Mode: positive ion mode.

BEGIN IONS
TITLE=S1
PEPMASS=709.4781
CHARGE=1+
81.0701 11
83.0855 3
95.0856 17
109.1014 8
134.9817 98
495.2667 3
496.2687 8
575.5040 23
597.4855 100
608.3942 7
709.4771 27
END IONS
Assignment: C38H71NaO8P+; most likely C38H71O8P as [M+Na]+. No structure assigned. Likely class: Glycerophospholipids. Confidence 0.98. RT = 5.5 min.
Structure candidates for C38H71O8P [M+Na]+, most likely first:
  0.30 CCCCCC=CCC=CCCCCCCCC(=O)OC(COC(=O)CCCCCCCCCCCCCCC)COP(=O)(O)OC
  0.05 CCCCCC=CCC=CCCCCCCCC(=O)OCC(COP(=O)(O)OC)OC(=O)CCCCCCCCCCCCCCC (in silico)
  0.04 CCCCCCC=CCC=CCCCCCCCC(=O)OC(COC(=O)CCCCCCCCCCCCCC)COP(=O)(O)OC
  0.03 CCCCCC=CCC=CCCCCCCCCCC(=O)OC(COC(=O)CCCCCCCCCCCCC)COP(=O)(O)OC
  0.58 something else
Peak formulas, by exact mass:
  m/z 709.4771 precursor
  m/z 575.5040 C37H67O4+ loss of CH4NaO4P
  m/z 134.9817 CH5NaO4P+
  m/z 109.1014 C8H13+
  m/z 95.0856 C7H11+
  m/z 81.0701 C6H9+

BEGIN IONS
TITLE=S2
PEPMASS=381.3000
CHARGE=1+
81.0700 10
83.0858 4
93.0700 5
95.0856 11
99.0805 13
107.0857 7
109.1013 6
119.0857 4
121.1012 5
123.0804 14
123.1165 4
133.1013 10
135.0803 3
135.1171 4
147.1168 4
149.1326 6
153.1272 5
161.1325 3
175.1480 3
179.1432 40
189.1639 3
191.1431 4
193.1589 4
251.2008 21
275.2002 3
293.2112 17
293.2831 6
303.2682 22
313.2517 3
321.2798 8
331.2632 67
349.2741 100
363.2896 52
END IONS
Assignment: The ion is C23H41O4+. Confidence 0.99. RT = 5.5 min.
Peak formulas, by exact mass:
  m/z 363.2896 C23H39O3+ loss of H2O
  m/z 349.2741 C22H37O3+ loss of CH4O
  m/z 331.2632 C22H35O2+ loss of CH6O2
  m/z 321.2798 C21H37O2+ loss of C2H4O2
  m/z 303.2682 C21H35O+ loss of C2H6O3
  m/z 293.2831 C20H37O+ loss of C3H4O3
  m/z 293.2112 C18H29O3+ loss of C5H12O
  m/z 251.2008 C16H27O2+ loss of C7H14O2
  m/z 191.1431 C13H19O+ loss of C10H22O3
  m/z 179.1432 C12H19O+
  m/z 153.1272 C10H17O+
  m/z 149.1326 C11H17+
  m/z 135.1171 C10H15+
  m/z 133.1013 C10H13+
  m/z 123.0804 C8H11O+
  m/z 121.1012 C9H13+
  m/z 119.0857 C9H11+
  m/z 109.1013 C8H13+
  m/z 107.0857 C8H11+
  m/z 99.0805 C6H11O+
  m/z 95.0856 C7H11+
  m/z 93.0700 C7H9+
  m/z 83.0858 C6H11+
  m/z 81.0700 C6H9+

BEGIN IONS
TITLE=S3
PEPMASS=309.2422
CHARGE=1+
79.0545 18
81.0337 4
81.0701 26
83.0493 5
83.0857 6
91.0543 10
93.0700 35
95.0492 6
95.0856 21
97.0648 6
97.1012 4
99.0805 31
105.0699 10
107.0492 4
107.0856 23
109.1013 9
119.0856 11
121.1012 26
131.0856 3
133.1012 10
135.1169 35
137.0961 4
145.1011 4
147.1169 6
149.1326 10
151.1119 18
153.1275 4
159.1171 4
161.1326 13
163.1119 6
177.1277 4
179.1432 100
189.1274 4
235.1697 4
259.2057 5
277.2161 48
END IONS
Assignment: The ion is C19H33O3+. Likely class: Fatty Acyls. Confidence 1.00. RT = 5.5 min.
Peak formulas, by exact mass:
  m/z 277.2161 C18H29O2+ loss of CH4O
  m/z 259.2057 C18H27O+ loss of CH6O2
  m/z 235.1697 C15H23O2+ loss of C4H10O
  m/z 179.1432 C12H19O+ loss of C7H14O2
  m/z 163.1119 C11H15O+ loss of C8H18O2
  m/z 161.1326 C12H17+ loss of C7H16O3
  m/z 151.1119 C10H15O+ loss of C9H18O2
  m/z 149.1326 C11H17+ loss of C8H16O3
  m/z 147.1169 C11H15+ loss of C8H18O3
  m/z 145.1011 C11H13+ loss of C8H20O3
  m/z 137.0961 C9H13O+ loss of C10H20O2
  m/z 135.1169 C10H15+ loss of C9H18O3
  m/z 133.1012 C10H13+ loss of C9H20O3
  m/z 121.1012 C9H13+ loss of C10H20O3
  m/z 119.0856 C9H11+ loss of C10H22O3
  m/z 109.1013 C8H13+
  m/z 107.0856 C8H11+
  m/z 107.0492 C7H7O+
  m/z 105.0699 C8H9+
  m/z 99.0805 C6H11O+
  m/z 97.1012 C7H13+
  m/z 97.0648 C6H9O+
  m/z 95.0856 C7H11+
  m/z 95.0492 C6H7O+
  m/z 93.0700 C7H9+
  m/z 91.0543 C7H7+
  m/z 83.0857 C6H11+
  m/z 83.0493 C5H7O+
  m/z 81.0701 C6H9+
  m/z 79.0545 C6H7+

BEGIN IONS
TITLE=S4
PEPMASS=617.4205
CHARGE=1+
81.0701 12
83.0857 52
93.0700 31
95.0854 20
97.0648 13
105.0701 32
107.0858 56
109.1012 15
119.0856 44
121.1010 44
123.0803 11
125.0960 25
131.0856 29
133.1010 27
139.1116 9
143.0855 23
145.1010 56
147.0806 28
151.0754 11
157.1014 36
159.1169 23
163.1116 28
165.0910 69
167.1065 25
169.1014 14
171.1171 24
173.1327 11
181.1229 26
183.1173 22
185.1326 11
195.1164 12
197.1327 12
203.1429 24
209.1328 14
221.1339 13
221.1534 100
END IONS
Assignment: C40H57O5+; most likely C40H56O5 as [M+H]+. No structure assigned. Likely class: Prenol lipids. Confidence 0.87. RT = 5.6 min.
Peak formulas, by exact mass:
  m/z 221.1534 C14H21O2+
  m/z 209.1328 C16H17+
  m/z 203.1429 C14H19O+
  m/z 197.1327 C15H17+
  m/z 195.1164 C15H15+
  m/z 185.1326 C14H17+
  m/z 183.1173 C14H15+
  m/z 181.1229 C11H17O2+
  m/z 173.1327 C13H17+
  m/z 171.1171 C13H15+
  m/z 169.1014 C13H13+
  m/z 167.1065 C10H15O2+
  m/z 165.0910 C10H13O2+
  m/z 163.1116 C11H15O+
  m/z 159.1169 C12H15+
  m/z 157.1014 C12H13+
  m/z 151.0754 C9H11O2+
  m/z 147.0806 C10H11O+
  m/z 145.1010 C11H13+
  m/z 143.0855 C11H11+
  m/z 139.1116 C9H15O+
  m/z 133.1010 C10H13+
  m/z 131.0856 C10H11+
  m/z 125.0960 C8H13O+
  m/z 123.0803 C8H11O+
  m/z 121.1010 C9H13+
  m/z 119.0856 C9H11+
  m/z 109.1012 C8H13+
  m/z 107.0858 C8H11+
  m/z 105.0701 C8H9+
  m/z 97.0648 C6H9O+
  m/z 95.0854 C7H11+
  m/z 93.0700 C7H9+
  m/z 83.0857 C6H11+
  m/z 81.0701 C6H9+

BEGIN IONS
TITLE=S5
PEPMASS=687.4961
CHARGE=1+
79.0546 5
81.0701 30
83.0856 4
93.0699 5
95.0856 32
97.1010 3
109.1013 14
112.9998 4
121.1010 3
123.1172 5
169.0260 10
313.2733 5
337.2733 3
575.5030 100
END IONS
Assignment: C38H72O8P+; most likely C38H71O8P as [M+H]+. No structure assigned. Confidence 0.98. RT = 5.6 min.
Structure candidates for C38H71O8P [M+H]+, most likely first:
  0.30 CCCCCC=CCC=CCCCCCCCC(=O)OC(COC(=O)CCCCCCCCCCCCCCC)COP(=O)(O)OC
  0.05 CCCCCC=CCC=CCCCCCCCC(=O)OCC(COP(=O)(O)OC)OC(=O)CCCCCCCCCCCCCCC (in silico)
  0.65 something else
Peak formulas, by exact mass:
  m/z 575.5030 C37H67O4+ loss of CH5O4P
  m/z 313.2733 C19H37O3+
  m/z 169.0260 C4H10O5P+
  m/z 123.1172 C9H15+
  m/z 109.1013 C8H13+
  m/z 95.0856 C7H11+
  m/z 93.0699 C7H9+
  m/z 81.0701 C6H9+
  m/z 79.0546 C6H7+

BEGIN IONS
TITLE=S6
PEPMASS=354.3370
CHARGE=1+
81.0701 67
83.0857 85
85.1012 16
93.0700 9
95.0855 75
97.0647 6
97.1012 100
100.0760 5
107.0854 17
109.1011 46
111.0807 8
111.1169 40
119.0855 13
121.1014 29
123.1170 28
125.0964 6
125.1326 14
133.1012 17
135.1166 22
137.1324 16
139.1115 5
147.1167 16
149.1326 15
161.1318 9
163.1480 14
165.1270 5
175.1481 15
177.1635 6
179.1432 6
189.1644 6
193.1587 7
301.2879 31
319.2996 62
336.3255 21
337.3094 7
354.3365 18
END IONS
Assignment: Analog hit: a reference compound | NCCCCCCCCCCCCCCCC(=O)C1CCCCC1 | [M+H]+ | delta +15.9949 | +O. 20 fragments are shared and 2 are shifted. Formula C22H43NO2, [M+H]+. The formula is firmer than the structure. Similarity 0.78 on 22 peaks. RT = 5.7 min.
Peak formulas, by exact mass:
  m/z 354.3365 precursor
  m/z 337.3094 C22H41O2+ loss of NH3
  m/z 319.2996 C22H39O+ loss of H2O + NH3
  m/z 179.1432 C12H19O+ loss of C10H25NO
  m/z 165.1270 C11H17O+ loss of C11H27NO
  m/z 163.1480 C12H19+ loss of C10H25NO2
  m/z 149.1326 C11H17+
  m/z 139.1115 C9H15O+
  m/z 135.1166 C10H15+
  m/z 125.1326 C9H17+
  m/z 125.0964 C8H13O+
  m/z 123.1170 C9H15+
  m/z 121.1014 C9H13+
  m/z 111.1169 C8H15+
  m/z 111.0807 C7H11O+
  m/z 109.1011 C8H13+
  m/z 107.0854 C8H11+
  m/z 100.0760 C5H10NO+
  m/z 97.1012 C7H13+
  m/z 97.0647 C6H9O+
  m/z 95.0855 C7H11+
  m/z 93.0700 C7H9+
  m/z 85.1012 C6H13+
  m/z 83.0857 C6H11+
  m/z 81.0701 C6H9+

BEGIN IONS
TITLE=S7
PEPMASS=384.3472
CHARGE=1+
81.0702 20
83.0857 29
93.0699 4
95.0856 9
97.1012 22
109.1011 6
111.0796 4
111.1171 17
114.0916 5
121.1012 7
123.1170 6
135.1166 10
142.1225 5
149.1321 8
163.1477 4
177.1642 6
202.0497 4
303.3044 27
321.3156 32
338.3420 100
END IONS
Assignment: C23H46NO3+; most likely C23H45NO3 as [M+H]+. No structure assigned. Confidence 0.95. RT = 5.8 min.
Structure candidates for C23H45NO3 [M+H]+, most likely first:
  0.14 23-amino-23-oxotricosanoic acid, NC(=O)CCCCCCCCCCCCCCCCCCCCCC(=O)O
  0.86 something else
Peak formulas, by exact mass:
  m/z 338.3420 C22H44NO+ loss of CH2O2
  m/z 321.3156 C22H41O+ loss of CH5NO2
  m/z 303.3044 C22H39+ loss of CH7NO3
  m/z 177.1642 C13H21+
  m/z 163.1477 C12H19+
  m/z 149.1321 C11H17+
  m/z 142.1225 C8H16NO+
  m/z 135.1166 C10H15+
  m/z 123.1170 C9H15+
  m/z 121.1012 C9H13+
  m/z 114.0916 C6H12NO+
  m/z 111.1171 C8H15+
  m/z 109.1011 C8H13+
  m/z 97.1012 C7H13+
  m/z 95.0856 C7H11+
  m/z 93.0699 C7H9+
  m/z 83.0857 C6H11+
  m/z 81.0702 C6H9+

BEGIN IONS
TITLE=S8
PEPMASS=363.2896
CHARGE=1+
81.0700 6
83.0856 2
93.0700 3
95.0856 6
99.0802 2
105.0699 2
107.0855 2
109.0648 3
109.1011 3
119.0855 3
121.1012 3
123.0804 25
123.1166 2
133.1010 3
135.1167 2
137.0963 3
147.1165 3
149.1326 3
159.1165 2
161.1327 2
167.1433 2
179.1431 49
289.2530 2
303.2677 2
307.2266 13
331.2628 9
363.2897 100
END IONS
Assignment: The ion is C23H39O3+. Confidence 1.00. RT = 5.9 min.
Peak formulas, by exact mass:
  m/z 363.2897 precursor
  m/z 331.2628 C22H35O2+ loss of CH4O
  m/z 307.2266 C19H31O3+ loss of C4H8
  m/z 179.1431 C12H19O+ loss of C11H20O2
  m/z 167.1433 C11H19O+ loss of C12H20O2
  m/z 149.1326 C11H17+
  m/z 147.1165 C11H15+
  m/z 137.0963 C9H13O+
  m/z 133.1010 C10H13+
  m/z 123.1166 C9H15+
  m/z 123.0804 C8H11O+
  m/z 121.1012 C9H13+
  m/z 119.0855 C9H11+
  m/z 109.1011 C8H13+
  m/z 109.0648 C7H9O+
  m/z 107.0855 C8H11+
  m/z 95.0856 C7H11+
  m/z 93.0700 C7H9+
  m/z 81.0700 C6H9+

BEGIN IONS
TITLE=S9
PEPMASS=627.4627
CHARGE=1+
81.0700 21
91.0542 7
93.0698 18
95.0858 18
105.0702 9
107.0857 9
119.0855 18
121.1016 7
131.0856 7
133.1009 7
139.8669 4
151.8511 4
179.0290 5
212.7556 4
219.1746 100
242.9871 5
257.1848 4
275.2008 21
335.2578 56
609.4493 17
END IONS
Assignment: Ion formula probably C39H63O6+. Another ion of the same compound would help confirm this. Confidence 0.67. RT = 6.0 min.
Peak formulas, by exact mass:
  m/z 609.4493 C39H61O5+ loss of H2O
  m/z 335.2578 C21H35O3+
  m/z 275.2008 C18H27O2+
  m/z 219.1746 C15H23O+
  m/z 133.1009 C10H13+
  m/z 131.0856 C10H11+
  m/z 121.1016 C9H13+
  m/z 119.0855 C9H11+
  m/z 107.0857 C8H11+
  m/z 105.0702 C8H9+
  m/z 95.0858 C7H11+
  m/z 93.0698 C7H9+
  m/z 91.0542 C7H7+
  m/z 81.0700 C6H9+

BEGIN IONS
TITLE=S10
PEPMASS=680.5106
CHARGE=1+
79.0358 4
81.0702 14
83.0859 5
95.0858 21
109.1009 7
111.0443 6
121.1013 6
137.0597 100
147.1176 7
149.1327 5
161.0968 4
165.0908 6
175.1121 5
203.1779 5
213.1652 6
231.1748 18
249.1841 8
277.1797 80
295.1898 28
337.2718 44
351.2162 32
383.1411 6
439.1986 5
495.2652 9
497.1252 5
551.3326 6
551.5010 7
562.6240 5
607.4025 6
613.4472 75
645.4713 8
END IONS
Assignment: C39H70NO8+; most likely C39H66O8 as [M+NH4]+. No structure assigned. Confidence 0.95. RT = 6.0 min.
Peak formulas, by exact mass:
  m/z 645.4713 C39H65O7+ loss of H2O + NH3
  m/z 613.4472 C38H61O6+ loss of CH9NO2
  m/z 351.2162 C20H31O5+
  m/z 295.1898 C17H27O4+
  m/z 277.1797 C17H25O3+
  m/z 249.1841 C16H25O2+
  m/z 231.1748 C16H23O+
  m/z 175.1121 C12H15O+
  m/z 165.0908 C10H13O2+
  m/z 161.0968 C11H13O+
  m/z 149.1327 C11H17+
  m/z 147.1176 C11H15+
  m/z 137.0597 C8H9O2+
  m/z 121.1013 C9H13+
  m/z 111.0443 C6H7O2+
  m/z 109.1009 C8H13+
  m/z 95.0858 C7H11+
  m/z 83.0859 C6H11+
  m/z 81.0702 C6H9+

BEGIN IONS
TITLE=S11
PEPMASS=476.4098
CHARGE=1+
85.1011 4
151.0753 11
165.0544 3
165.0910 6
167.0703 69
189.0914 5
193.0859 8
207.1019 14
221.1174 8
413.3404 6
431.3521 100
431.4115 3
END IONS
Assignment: Best formula C30H53NO3 as [M+H]+; not identified further. RT = 6.5 min.
Peak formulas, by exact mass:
  m/z 431.3521 C28H47O3+ loss of C2H7N
  m/z 413.3404 C28H45O2+ loss of C2H9NO
  m/z 221.1174 C13H17O3+
  m/z 207.1019 C12H15O3+
  m/z 193.0859 C11H13O3+
  m/z 189.0914 C12H13O2+
  m/z 167.0703 C9H11O3+
  m/z 165.0910 C10H13O2+
  m/z 151.0753 C9H11O2+
  m/z 85.1011 C6H13+

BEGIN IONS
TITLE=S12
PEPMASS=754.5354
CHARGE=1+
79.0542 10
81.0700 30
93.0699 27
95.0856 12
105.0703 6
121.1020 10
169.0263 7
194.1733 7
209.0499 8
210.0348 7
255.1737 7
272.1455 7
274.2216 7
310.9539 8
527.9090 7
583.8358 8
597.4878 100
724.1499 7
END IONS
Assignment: The ion is C40H78NNaO8P+. Another ion of the same compound would help confirm this. Confidence 0.92. RT = 6.7 min.
Peak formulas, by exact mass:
  m/z 255.1737 C18H23O+
  m/z 121.1020 C9H13+
  m/z 105.0703 C8H9+
  m/z 95.0856 C7H11+
  m/z 93.0699 C7H9+
  m/z 81.0700 C6H9+
  m/z 79.0542 C6H7+

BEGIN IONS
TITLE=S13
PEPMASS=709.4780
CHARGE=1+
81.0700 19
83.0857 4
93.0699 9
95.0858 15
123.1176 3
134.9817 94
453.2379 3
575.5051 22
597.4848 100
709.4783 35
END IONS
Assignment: C38H71NaO8P+; most likely C38H71O8P as [M+Na]+. No structure assigned. Confidence 0.98. RT = 7.3 min.
Structure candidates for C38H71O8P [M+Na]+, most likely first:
  0.30 CCCCCC=CCC=CCCCCCCCC(=O)OC(COC(=O)CCCCCCCCCCCCCCC)COP(=O)(O)OC
  0.05 CCCCCC=CCC=CCCCCCCCC(=O)OCC(COP(=O)(O)OC)OC(=O)CCCCCCCCCCCCCCC (in silico)
  0.04 CCCCCCC=CCC=CCCCCCCCC(=O)OC(COC(=O)CCCCCCCCCCCCCC)COP(=O)(O)OC
  0.03 CCCCCC=CCC=CCCCCCCCCCC(=O)OC(COC(=O)CCCCCCCCCCCCC)COP(=O)(O)OC
  0.58 something else
Peak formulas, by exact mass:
  m/z 709.4783 precursor
  m/z 575.5051 C37H67O4+ loss of CH4NaO4P
  m/z 134.9817 CH5NaO4P+
  m/z 95.0858 C7H11+
  m/z 93.0699 C7H9+
  m/z 83.0857 C6H11+
  m/z 81.0700 C6H9+

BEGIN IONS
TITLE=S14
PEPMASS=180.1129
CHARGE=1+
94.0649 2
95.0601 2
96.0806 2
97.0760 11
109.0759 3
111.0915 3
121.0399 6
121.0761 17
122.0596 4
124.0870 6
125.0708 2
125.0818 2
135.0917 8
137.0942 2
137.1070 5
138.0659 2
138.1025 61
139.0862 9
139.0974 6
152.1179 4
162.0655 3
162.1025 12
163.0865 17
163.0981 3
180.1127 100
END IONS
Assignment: C9H14N3O+; most likely C9H13N3O as [M+H]+. No structure assigned. Confidence 0.81. RT = 7.7 min.
Peak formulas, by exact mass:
  m/z 180.1127 precursor
  m/z 163.0865 C9H11N2O+ loss of NH3
  m/z 162.1025 C9H12N3+ loss of H2O
  m/z 152.1179 C8H14N3+ loss of CO
  m/z 139.0862 C7H11N2O+ loss of C2H3N
  m/z 138.1025 C7H12N3+ loss of C2H2O
  m/z 137.1070 C8H13N2+ loss of HNCO
  m/z 135.0917 C8H11N2+ loss of CH3NO
  m/z 124.0870 C6H10N3+ loss of C3H4O
  m/z 122.0596 C7H8NO+ loss of C2H6N2
  m/z 121.0761 C7H9N2+ loss of C2H5NO
  m/z 121.0399 C6H5N2O+ loss of C3H9N
  m/z 111.0915 C6H11N2+ loss of C3H3NO
  m/z 109.0759 C6H9N2+ loss of C3H5NO
  m/z 97.0760 C5H9N2+ loss of C4H5NO

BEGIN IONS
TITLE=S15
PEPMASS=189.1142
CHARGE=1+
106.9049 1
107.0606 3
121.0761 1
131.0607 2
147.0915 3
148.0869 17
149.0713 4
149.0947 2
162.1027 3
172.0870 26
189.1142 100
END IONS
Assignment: The ion is C10H13N4+. Confidence 1.00. RT = 7.7 min.
Peak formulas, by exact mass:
  m/z 189.1142 precursor
  m/z 172.0870 C10H10N3+ loss of NH3
  m/z 162.1027 C9H12N3+ loss of HCN
  m/z 148.0869 C8H10N3+ loss of C2H3N
  m/z 147.0915 C9H11N2+ loss of CH2N2
  m/z 131.0607 C8H7N2+ loss of C2H6N2
  m/z 121.0761 C7H9N2+ loss of C3H4N2
  m/z 107.0606 C6H7N2+ loss of C4H6N2

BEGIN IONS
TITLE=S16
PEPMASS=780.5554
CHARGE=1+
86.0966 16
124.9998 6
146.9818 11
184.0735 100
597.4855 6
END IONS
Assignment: C44H79NO8P+; most likely C44H78NO8P as [M+H]+. No structure assigned. Confidence 0.98. RT = 7.7 min.
Peak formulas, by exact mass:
  m/z 597.4855 C32H70O7P+ loss of C12H9NO
  m/z 184.0735 C5H15NO4P+
  m/z 124.9998 C2H6O4P+
  m/z 86.0966 C5H12N+

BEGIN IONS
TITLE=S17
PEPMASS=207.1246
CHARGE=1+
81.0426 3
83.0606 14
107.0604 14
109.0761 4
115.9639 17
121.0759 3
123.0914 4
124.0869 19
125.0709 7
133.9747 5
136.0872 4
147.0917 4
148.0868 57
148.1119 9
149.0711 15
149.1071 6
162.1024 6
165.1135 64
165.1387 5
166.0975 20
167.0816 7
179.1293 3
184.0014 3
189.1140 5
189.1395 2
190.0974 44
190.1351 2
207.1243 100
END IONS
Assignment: The ion is C10H15N4O+. Confidence 1.00. RT = 7.7 min.
Peak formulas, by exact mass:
  m/z 207.1243 precursor
  m/z 190.0974 C10H12N3O+ loss of NH3
  m/z 189.1140 C10H13N4+ loss of H2O
  m/z 179.1293 C9H15N4+ loss of CO
  m/z 166.0975 C8H12N3O+ loss of C2H3N
  m/z 165.1135 C8H13N4+ loss of C2H2O
  m/z 162.1024 C9H12N3+ loss of CH3NO
  m/z 149.1071 C9H13N2+ loss of CH2N2O
  m/z 149.0711 C8H9N2O+ loss of C2H6N2
  m/z 148.0868 C8H10N3+ loss of C2H5NO
  m/z 147.0917 C9H11N2+ loss of CH4N2O
  m/z 136.0872 C7H10N3+ loss of C3H5NO
  m/z 125.0709 C6H9N2O+ loss of C4H6N2
  m/z 124.0869 C6H10N3+ loss of C4H5NO
  m/z 123.0914 C7H11N2+ loss of C3H4N2O
  m/z 121.0759 C7H9N2+ loss of C3H6N2O
  m/z 109.0761 C6H9N2+ loss of C4H6N2O
  m/z 107.0604 C6H7N2+ loss of C4H8N2O
  m/z 83.0606 C4H7N2+ loss of C6H8N2O

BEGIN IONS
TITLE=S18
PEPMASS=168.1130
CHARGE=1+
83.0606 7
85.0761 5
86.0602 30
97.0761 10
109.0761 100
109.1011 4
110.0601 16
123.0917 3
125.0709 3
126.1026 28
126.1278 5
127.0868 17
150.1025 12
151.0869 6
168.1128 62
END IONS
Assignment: C8H14N3O+; most likely C8H13N3O as [M+H]+. No structure assigned. Confidence 0.73. RT = 7.7 min.
Peak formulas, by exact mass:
  m/z 168.1128 precursor
  m/z 151.0869 C8H11N2O+ loss of NH3
  m/z 150.1025 C8H12N3+ loss of H2O
  m/z 127.0868 C6H11N2O+ loss of C2H3N
  m/z 126.1026 C6H12N3+ loss of C2H2O
  m/z 110.0601 C6H8NO+ loss of C2H6N2
  m/z 109.0761 C6H9N2+ loss of C2H5NO
  m/z 97.0761 C5H9N2+ loss of C3H5NO
  m/z 86.0602 C4H8NO+ loss of C4H6N2
  m/z 85.0761 C4H9N2+ loss of C4H5NO
  m/z 83.0606 C4H7N2+ loss of C4H7NO

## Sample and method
Source: Cucumis melo
Acquired on: Q Exactive
Sample: material: stem 4; treatment: uninoculated control
Data set: bacterized plants
Keywords: Bacterized plants
Repository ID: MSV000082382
